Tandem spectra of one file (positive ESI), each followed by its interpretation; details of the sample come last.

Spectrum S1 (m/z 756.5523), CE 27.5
60.082(5) "C3H10N+"
71.074(3)
86.097(29) "C5H12N+"
98.985(3)
104.107(2)
125.000(19) "C2H6O4P+"
184.073(100) "C5H15NO4P+"
185.077(1)
756.553(3) "C42H79NO8P+ precursor"
Call: phosphatidylcholine; PC 34:3; C42H78NO8P; [M+H]+.

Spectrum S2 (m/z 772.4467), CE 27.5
67.055(60) "C5H7+"
79.055(60) "C6H7+"
81.034(53) "C5H5O+"
81.070(71) "C6H9+"
93.070(56) "C7H9+"
291.195(100) "C18H27O3+"
365.232(54) "C21H33O5+"
477.284(57) "C27H41O7+"
557.347(58)
575.357(79) "C33H51O8+ (loss of C6H15NO6)"
Call: Likely formula C39H62O14 ([M+NH4]+, ion C39H66NO14+). (p = 0.94).

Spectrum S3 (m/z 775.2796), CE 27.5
117.070(10) "C9H9+"
137.060(9) "C8H9O2+"
145.065(16) "C10H9O+"
167.070(100) "C9H11O3+"
173.060(25) "C11H9O2+"
181.049(62) "C9H9O4+"
385.128(29) "C21H21O7+"
417.154(10) "C22H25O8+"
613.227(17) "C32H37O12+ (loss of C6H10O5)"
775.279(28) "C38H47O17+ precursor"
Call: The ion is C38H47O17+. Likely class: Lignan glycosides. (p = 0.97).

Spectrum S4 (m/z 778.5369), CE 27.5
60.082(7) "C3H10N+"
71.074(3)
86.097(32) "C5H12N+"
98.984(3)
104.107(2)
125.000(21) "C2H6O4P+"
184.073(100) "C5H15NO4P+"
185.076(1)
778.538(2) "C44H77NO8P+ precursor"
Call: Fragments are those of a phosphatidylcholine. Mass fits PC 36:6, C44H76NO8P, as [M+H]+. Sum composition; the individual chains are not resolved.

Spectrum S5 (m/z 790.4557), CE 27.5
67.055(98) "C5H7+"
79.055(90) "C6H7+"
81.070(100) "C6H9+"
91.055(91) "C7H7+"
93.070(86) "C7H9+"
105.070(76) "C8H9+"
107.086(51) "C8H11+"
119.086(52) "C9H11+"
133.101(53) "C10H13+"
301.164(70) "C15H25O6+"
Call: Level 4: C39H64O15 | [M+NH4]+.

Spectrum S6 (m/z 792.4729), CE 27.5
67.055(57) "C5H7+"
79.055(46) "C6H7+"
81.034(63) "C5H5O+"
81.070(78) "C6H9+"
91.055(46) "C7H7+"
93.070(45) "C7H9+"
211.133(47) "C12H19O3+"
285.169(63) "C15H25O5+"
479.300(100) "C27H43O7+"
559.362(57)
Call: Likely formula C39H66O15 ([M+NH4]+, ion C39H70NO15+). (p = 0.94).

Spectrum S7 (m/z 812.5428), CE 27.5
60.082(6) "C3H10N+"
71.074(3)
86.097(30) "C5H12N+"
98.985(3)
104.107(2)
125.000(19) "C2H6O4P+"
184.073(100) "C5H15NO4P+"
185.077(1)
812.541(5) "C44H79NO10P+ precursor"
Call: The ion is C44H79NO10P+. Likely class: Glycerophospholipids. (p = 0.97).

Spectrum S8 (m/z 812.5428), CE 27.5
60.082(6) "C3H10N+"
71.074(3)
86.097(30) "C5H12N+"
98.985(3)
104.107(2)
125.000(19) "C2H6O4P+"
184.073(100) "C5H15NO4P+"
185.077(1)
812.541(5) "C44H79NO10P+ precursor"
Call: The ion is C44H79NO10P+. Likely class: Glycerophospholipids. (p = 0.97).

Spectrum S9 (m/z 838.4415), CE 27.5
67.055(30) "C5H7+"
79.055(20) "C6H7+"
81.034(28) "C5H5O+"
81.070(36) "C6H9+"
93.070(28) "C7H9+"
211.133(20) "C12H19O3+"
269.174(61) "C15H25O4+"
285.169(19) "C15H25O5+"
461.289(45) "C27H41O6+"
479.300(100) "C27H43O7+"
Call: Likely formula C39H64O18 ([M+NH4]+, ion C39H68NO18+). (p = 0.93).

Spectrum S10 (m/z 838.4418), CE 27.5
67.055(33) "C5H7+"
79.055(26) "C6H7+"
81.034(40) "C5H5O+"
81.070(47) "C6H9+"
93.070(33) "C7H9+"
211.133(28) "C12H19O3+"
267.159(30) "C15H23O4+"
269.174(50) "C15H25O4+"
461.289(71) "C27H41O6+"
479.300(100) "C27H43O7+"
Call: Likely formula C39H64O18 ([M+NH4]+, ion C39H68NO18+). (p = 0.93).

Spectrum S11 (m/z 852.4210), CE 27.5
79.055(14) "C6H7+"
81.034(27) "C5H5O+"
85.029(15) "C4H5O2+"
93.070(14) "C7H9+"
193.122(18) "C12H17O2+"
211.133(27) "C12H19O3+"
283.154(33) "C15H23O5+"
285.169(23) "C15H25O5+"
475.268(17) "C27H39O7+"
493.279(100) "C27H41O8+"
Call: Likely formula C39H62O19 ([M+NH4]+, ion C39H66NO19+). (p = 0.94).

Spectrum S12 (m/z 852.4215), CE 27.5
81.034(30) "C5H5O+"
81.070(15) "C6H9+"
85.029(16) "C4H5O2+"
91.055(15) "C7H7+"
193.122(21) "C12H17O2+"
211.133(25) "C12H19O3+"
283.154(37) "C15H23O5+"
285.169(23) "C15H25O5+"
475.269(18) "C27H39O7+"
493.279(100) "C27H41O8+"
Call: Likely formula C39H62O19 ([M+NH4]+, ion C39H66NO19+). (p = 0.94).

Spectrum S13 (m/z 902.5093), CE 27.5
67.055(48) "C5H7+"
79.055(40) "C6H7+"
81.070(52) "C6H9+"
91.055(27) "C7H7+"
93.070(53) "C7H9+"
95.086(38) "C7H11+"
107.086(30) "C8H11+"
283.154(94) "C15H23O5+"
335.258(92) "C21H35O3+"
543.367(100) "C33H51O6+"
Call: Likely formula C45H72O17 ([M+NH4]+, ion C45H76NO17+). (p = 0.94).

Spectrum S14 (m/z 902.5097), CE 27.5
67.055(32) "C5H7+"
79.055(29) "C6H7+"
81.070(37) "C6H9+"
93.070(37) "C7H9+"
95.086(28) "C7H11+"
107.086(22) "C8H11+"
163.112(18) "C11H15O+"
283.154(100) "C15H23O5+"
335.257(68) "C21H35O3+"
543.367(67) "C33H51O6+"
Call: Likely formula C45H72O17 ([M+NH4]+, ion C45H76NO17+). (p = 0.94).

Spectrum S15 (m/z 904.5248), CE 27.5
67.055(37) "C5H7+"
79.055(29) "C6H7+"
81.034(44) "C5H5O+"
81.070(43) "C6H9+"
93.070(31) "C7H9+"
193.122(33) "C12H17O2+"
211.132(54) "C12H19O3+"
285.169(68) "C15H25O5+"
335.257(56) "C21H35O3+"
545.383(100) "C33H53O6+"
Call: Likely formula C45H74O17 ([M+NH4]+, ion C45H78NO17+). (p = 0.97).

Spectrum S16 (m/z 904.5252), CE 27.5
67.055(33) "C5H7+"
79.055(27) "C6H7+"
81.034(30) "C5H5O+"
81.070(36) "C6H9+"
91.055(24) "C7H7+"
93.070(29) "C7H9+"
211.133(30) "C12H19O3+"
285.169(41) "C15H25O5+"
335.257(59) "C21H35O3+"
545.383(100) "C33H53O6+"
Call: Likely formula C45H74O17 ([M+NH4]+, ion C45H78NO17+). (p = 0.97).

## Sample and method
Study organism: Hypericum longistylum
Instrument: Q Exactive
Study: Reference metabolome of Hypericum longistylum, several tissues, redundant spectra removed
